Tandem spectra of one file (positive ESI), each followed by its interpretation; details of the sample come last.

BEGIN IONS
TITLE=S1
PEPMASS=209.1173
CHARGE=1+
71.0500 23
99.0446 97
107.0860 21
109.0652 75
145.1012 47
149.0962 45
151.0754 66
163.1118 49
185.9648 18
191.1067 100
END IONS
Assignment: Ion formula C12H17O3+; adduct and structure open. Confidence 1.00. Retention 2.0 min.
Fragment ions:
71.0500 C4H7O+
99.0446 C5H7O2+
107.0860 C8H11+
109.0652 C7H9O+
145.1012 C11H13+
149.0962 C10H13O+
151.0754 C9H11O2+
163.1118 C11H15O+
191.1067 C12H15O2+

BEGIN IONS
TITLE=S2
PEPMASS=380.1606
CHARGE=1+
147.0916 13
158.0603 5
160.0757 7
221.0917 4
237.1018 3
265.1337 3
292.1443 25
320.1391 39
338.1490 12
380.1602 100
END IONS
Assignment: Likely formula C21H21N3O4 ([M+H]+, ion C21H22N3O4+). Confidence 0.93. Retention 2.1 min.
Fragment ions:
147.0916 C9H11N2+
158.0603 C10H8NO+
160.0757 C10H10NO+
221.0917 C11H13N2O3+
237.1018 C15H13N2O+
265.1337 C17H17N2O+
292.1443 C18H18N3O+
320.1391 C19H18N3O2+
380.1602 precursor

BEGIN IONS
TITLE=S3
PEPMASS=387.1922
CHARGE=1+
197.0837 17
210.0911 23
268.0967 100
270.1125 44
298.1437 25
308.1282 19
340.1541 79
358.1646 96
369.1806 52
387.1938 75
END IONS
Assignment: Likely formula C21H26N2O5 ([M+H]+, ion C21H27N2O5+). Confidence 0.92. Retention 2.0 min.
Fragment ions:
197.0837 C13H11NO+•
210.0911 C14H12NO+
268.0967 C16H14NO3+
270.1125 C16H16NO3+
298.1437 C18H20NO3+
308.1282 C19H18NO3+
340.1541 C20H22NO4+
358.1646 C20H24NO5+
369.1806 C21H25N2O4+
387.1938 precursor

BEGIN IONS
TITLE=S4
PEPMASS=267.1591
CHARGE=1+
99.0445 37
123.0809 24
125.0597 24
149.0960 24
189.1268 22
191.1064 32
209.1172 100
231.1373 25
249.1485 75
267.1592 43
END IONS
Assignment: Ion formula C15H23O4+; adduct and structure open. Confidence 1.00. Retention 2.0 min.
Fragment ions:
99.0445 C5H7O2+
123.0809 C8H11O+
125.0597 C7H9O2+
149.0960 C10H13O+
191.1064 C12H15O2+
209.1172 C12H17O3+
249.1485 C15H21O3+
267.1592 precursor

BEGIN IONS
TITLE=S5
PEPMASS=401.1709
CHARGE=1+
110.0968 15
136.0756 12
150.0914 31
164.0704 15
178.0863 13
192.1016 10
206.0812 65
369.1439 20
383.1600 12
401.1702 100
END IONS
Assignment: Ion formula C21H25N2O6+; adduct and structure open. Confidence 0.99. Retention 2.0 min.
Fragment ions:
110.0968 C7H12N+
136.0756 C8H10NO+
150.0914 C9H12NO+
164.0704 C9H10NO2+
178.0863 C10H12NO2+
192.1016 C11H14NO2+
206.0812 C11H12NO3+
369.1439 C20H21N2O5+
383.1600 C21H23N2O5+
401.1702 precursor

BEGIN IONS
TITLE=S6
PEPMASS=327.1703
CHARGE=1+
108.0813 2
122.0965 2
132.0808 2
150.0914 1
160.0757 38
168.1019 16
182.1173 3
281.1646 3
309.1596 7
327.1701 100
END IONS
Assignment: Likely formula C19H22N2O3 ([M+H]+, ion C19H23N2O3+). Class: Indoles and derivatives. Confidence 0.93. Retention 2.0 min.
Fragment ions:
108.0813 C7H10N+
122.0965 C8H12N+
132.0808 C9H10N+
160.0757 C10H10NO+
168.1019 C9H14NO2+
182.1173 C10H16NO2+
281.1646 C18H21N2O+
309.1596 C19H21N2O2+
327.1701 precursor
Chance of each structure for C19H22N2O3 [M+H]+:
CCC12CC(CC(=O)O1)C1N(CCC13C(=O)Nc1ccccc13)C2 (0.14)
C=CC1CN2CCC3(C(=O)Nc4ccccc43)C2CC1CC(=O)O (in silico) (0.05)
CCC12CC(=O)C3=Nc4ccccc4C3(O)CCN(CC3OC31)C2 (0.04)
none of these (0.77)

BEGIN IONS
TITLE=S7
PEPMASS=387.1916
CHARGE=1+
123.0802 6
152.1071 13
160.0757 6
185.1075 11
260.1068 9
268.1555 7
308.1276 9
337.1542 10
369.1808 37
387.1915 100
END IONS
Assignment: Ion formula C21H27N2O5+; adduct and structure open. Confidence 0.99. Retention 2.0 min.
Fragment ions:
123.0802 C8H11O+
152.1071 C9H14NO+
160.0757 C10H10NO+
185.1075 C12H13N2+
260.1068 C18H14NO+
268.1555 C14H22NO4+
308.1276 C19H18NO3+
337.1542 C20H21N2O3+
369.1808 C21H25N2O4+
387.1915 precursor

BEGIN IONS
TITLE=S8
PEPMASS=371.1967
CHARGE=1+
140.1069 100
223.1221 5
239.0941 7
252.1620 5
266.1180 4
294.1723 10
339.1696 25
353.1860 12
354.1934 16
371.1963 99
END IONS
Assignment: Likely formula C21H26N2O4 ([M+H]+, ion C21H27N2O4+). Confidence 0.96. Retention 2.0 min.
Fragment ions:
140.1069 C8H14NO+
266.1180 C17H16NO2+
294.1723 C16H24NO4+
339.1696 C20H23N2O3+
353.1860 C21H25N2O3+
354.1934 C21H26N2O3+•
371.1963 precursor

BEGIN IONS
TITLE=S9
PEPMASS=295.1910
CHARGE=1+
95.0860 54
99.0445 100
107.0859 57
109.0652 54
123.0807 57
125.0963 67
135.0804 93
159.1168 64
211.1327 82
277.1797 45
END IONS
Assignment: Ion formula C17H27O4+; adduct and structure open. Confidence 1.00. Retention 2.0 min.
Fragment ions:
95.0860 C7H11+
99.0445 C5H7O2+
107.0859 C8H11+
109.0652 C7H9O+
123.0807 C8H11O+
125.0963 C8H13O+
135.0804 C9H11O+
159.1168 C12H15+
211.1327 C12H19O3+
277.1797 C17H25O3+

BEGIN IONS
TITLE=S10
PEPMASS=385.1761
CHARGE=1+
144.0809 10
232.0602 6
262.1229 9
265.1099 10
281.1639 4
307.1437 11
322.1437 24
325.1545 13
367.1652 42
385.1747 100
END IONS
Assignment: Likely formula C21H24N2O5 ([M+H]+, ion C21H25N2O5+). Confidence 0.95. Retention 2.0 min.
Fragment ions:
144.0809 C10H10N+
232.0602 C12H10NO4+
262.1229 C18H16NO+
265.1099 C17H15NO2+•
307.1437 C19H19N2O2+
322.1437 C20H20NO3+
325.1545 C19H21N2O3+
367.1652 C21H23N2O4+
385.1747 precursor

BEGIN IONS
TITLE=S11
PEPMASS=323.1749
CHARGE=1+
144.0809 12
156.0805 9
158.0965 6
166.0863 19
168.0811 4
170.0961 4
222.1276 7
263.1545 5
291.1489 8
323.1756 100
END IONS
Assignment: Ion formula C20H23N2O2+; adduct and structure open. Confidence 0.99. Retention 2.1 min.
Fragment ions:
144.0809 C10H10N+
156.0805 C11H10N+
158.0965 C11H12N+
166.0863 C9H12NO2+
168.0811 C12H10N+
170.0961 C12H12N+
222.1276 C16H16N+
263.1545 C18H19N2+
291.1489 C19H19N2O+
323.1756 precursor

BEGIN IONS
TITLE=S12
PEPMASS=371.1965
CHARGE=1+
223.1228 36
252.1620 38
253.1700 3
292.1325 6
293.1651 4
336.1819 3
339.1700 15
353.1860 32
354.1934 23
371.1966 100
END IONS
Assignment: Likely formula C21H26N2O4 ([M+H]+, ion C21H27N2O4+). Confidence 0.99. Retention 2.1 min.
Fragment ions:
223.1228 C15H15N2+
252.1620 C17H20N2+•
253.1700 C17H21N2+
292.1325 C19H18NO2+
293.1651 C19H21N2O+
339.1700 C20H23N2O3+
353.1860 C21H25N2O3+
354.1934 C21H26N2O3+•
371.1966 precursor
Chance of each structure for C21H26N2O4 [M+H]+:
Vincamine N-oxide, CCC12CCC[N+]3([O-])CCc4c(n(c5ccccc45)C(O)(C(=O)OC)C1)C23 (0.18)
CCC12CCC[N+]3([O-])CCC4(C(=Nc5ccccc54)C(O)(C(=O)OC)C1)C23 (0.12)
none of these (0.70)

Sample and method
Source: Tabernaemontana bovina
Acquired on: Q Exactive
Study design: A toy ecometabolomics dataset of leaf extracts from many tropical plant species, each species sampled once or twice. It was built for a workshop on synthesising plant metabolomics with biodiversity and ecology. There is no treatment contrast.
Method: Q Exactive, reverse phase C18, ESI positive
Material: leaves
Extract: ethyl acetate (100%)
Title: sdiv ecometabolomics toydataset
Tags: ecometabolomics
MassIVE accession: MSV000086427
